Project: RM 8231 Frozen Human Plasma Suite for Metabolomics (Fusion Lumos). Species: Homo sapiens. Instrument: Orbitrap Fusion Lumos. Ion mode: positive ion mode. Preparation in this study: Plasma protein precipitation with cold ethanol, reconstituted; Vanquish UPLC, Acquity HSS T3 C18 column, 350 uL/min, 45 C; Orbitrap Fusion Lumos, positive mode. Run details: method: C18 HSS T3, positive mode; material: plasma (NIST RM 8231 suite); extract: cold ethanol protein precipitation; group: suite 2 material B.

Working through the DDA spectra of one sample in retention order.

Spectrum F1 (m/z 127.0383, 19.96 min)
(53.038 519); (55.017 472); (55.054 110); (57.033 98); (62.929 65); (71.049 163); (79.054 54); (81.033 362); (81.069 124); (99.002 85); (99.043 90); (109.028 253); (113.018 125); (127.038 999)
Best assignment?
Assigned ions: 109.028 C6H5O2+, 81.033 C5H5O+, 71.049 C4H7O+, 55.054 C4H7+, 55.017 C3H3O+, 53.038 C4H5+. Composition C6H7O3+; not identified further. (p = 0.99)

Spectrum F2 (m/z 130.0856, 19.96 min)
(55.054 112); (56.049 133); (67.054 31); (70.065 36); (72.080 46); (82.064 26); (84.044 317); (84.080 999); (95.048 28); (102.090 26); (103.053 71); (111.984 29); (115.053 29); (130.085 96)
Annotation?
Main product ions: 84.080 C5H10N+, 84.044 C4H6NO+, 56.049 C3H6N+, 55.054 C4H7+. Composition C6H12NO2+; not identified further. (p = 1.00)

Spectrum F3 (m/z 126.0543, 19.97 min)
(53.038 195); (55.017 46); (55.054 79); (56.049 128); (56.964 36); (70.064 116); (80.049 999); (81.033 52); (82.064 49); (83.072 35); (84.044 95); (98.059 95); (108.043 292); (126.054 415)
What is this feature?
Assigned ions: 108.043 C6H6NO+, 80.049 C5H6N+, 56.049 C3H6N+, 53.038 C4H5+. Likely formula C6H7NO2 ([M+H]+, ion C6H8NO2+). (p = 0.77).
Possible structures for C6H7NO2 [M+H]+ (probability): 4-Aminocatechol, Nc1ccc(O)c(O)c1 8% | 4-iminocyclohexa-1,5-diene-1,3-diol, N=C1C=CC(O)=CC1O 4% | 3-aminobenzene-1,2-diol, Nc1cccc(O)c1O 3% | something else 85%

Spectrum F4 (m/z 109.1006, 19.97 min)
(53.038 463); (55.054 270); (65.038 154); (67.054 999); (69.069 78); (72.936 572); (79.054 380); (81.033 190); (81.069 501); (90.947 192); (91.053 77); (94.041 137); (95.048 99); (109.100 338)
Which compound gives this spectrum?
Peaks explained: 81.069 C6H9+, 67.054 C5H7+, 53.038 C4H5+. Composition C8H13+; not identified further. Possibly formed in the source. (p = 0.99)

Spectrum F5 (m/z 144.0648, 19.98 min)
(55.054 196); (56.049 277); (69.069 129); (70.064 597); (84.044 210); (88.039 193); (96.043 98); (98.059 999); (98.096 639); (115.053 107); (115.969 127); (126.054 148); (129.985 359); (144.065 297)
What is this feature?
Main product ions: 98.059 C5H8NO+, 88.039 C3H6NO2+, 84.044 C4H6NO+, 70.064 C4H8N+, 56.049 C3H6N+, 55.054 C4H7+. Composition C6H10NO3+; not identified further. (p = 0.95)

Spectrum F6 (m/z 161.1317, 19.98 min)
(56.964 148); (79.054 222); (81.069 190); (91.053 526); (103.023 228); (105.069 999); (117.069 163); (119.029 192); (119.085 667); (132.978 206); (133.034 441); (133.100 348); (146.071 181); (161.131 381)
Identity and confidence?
Fragment formulas: 133.100 C10H13+, 119.085 C9H11+, 105.069 C8H9+, 91.053 C7H7+, 81.069 C6H9+, 79.054 C6H7+. Composition C12H17+; not identified further. (p = 0.99)

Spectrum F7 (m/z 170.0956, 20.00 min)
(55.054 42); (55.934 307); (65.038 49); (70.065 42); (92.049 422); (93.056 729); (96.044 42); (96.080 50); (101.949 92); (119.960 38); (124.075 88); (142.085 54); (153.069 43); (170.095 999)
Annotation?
Assigned ions: 92.049 C6H6N+, 65.038 C5H5+. Composition C12H12N+; not identified further. Class: Benzene and substituted derivatives. (p = 1.00)

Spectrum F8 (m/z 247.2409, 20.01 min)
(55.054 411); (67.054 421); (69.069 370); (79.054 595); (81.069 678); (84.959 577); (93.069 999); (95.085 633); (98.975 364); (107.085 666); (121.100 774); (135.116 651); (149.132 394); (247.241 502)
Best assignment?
Fragments: 121.100 C9H13+, 93.069 C7H9+, 81.069 C6H9+. Composition C18H31+; not identified further. (p = 0.99)

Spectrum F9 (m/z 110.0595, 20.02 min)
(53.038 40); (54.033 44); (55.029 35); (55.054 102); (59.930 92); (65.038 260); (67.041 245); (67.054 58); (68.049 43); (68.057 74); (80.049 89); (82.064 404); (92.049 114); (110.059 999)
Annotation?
Peaks explained: 92.049 C6H6N+, 82.064 C5H8N+, 65.038 C5H5+. Composition C6H8NO+; not identified further. Possibly formed in the source. (p = 1.00)

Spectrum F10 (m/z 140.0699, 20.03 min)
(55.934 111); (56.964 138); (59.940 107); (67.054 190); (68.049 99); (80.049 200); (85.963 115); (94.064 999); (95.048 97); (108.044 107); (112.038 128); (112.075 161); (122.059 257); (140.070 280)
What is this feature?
Fragment formulas: 122.059 C7H8NO+, 112.075 C6H10NO+, 112.038 C5H6NO2+, 94.064 C6H8N+, 80.049 C5H6N+, 67.054 C5H7+. Composition C7H10NO2+; not identified further. (p = 1.00).
Possible structures (probability): deferiprone, Cc1c(O)c(=O)ccn1C as [M+H]+ 7% | 5-(hydroxymethyl)-1-methylpyrrole-2-carbaldehyde, Cn1c(C=O)ccc1CO as [M+H]+ 6% | 1,4-dimethylpyridin-1-ium-2,3-diol, Cc1cc[n+](C)c(O)c1O as [M+H]+ 3% | something else 84%

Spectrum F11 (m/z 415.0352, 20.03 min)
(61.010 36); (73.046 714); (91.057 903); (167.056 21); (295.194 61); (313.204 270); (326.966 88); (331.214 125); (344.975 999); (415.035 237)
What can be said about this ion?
Not annotated.

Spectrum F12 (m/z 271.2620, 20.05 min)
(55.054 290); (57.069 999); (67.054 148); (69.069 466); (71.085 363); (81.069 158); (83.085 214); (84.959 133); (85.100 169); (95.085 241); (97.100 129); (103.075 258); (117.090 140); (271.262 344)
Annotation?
Assigned ions: 69.069 C5H9+, 57.069 C4H9+. Likely formula C17H34O2 ([M+H]+, ion C17H35O2+). Class: Fatty Acyls. (p = 0.97).
Possible structures for C17H34O2 [M+H]+ (probability): Methyl hexadecanoate, CCCCCCCCCCCCCCCC(=O)OC 37% | something else 63%
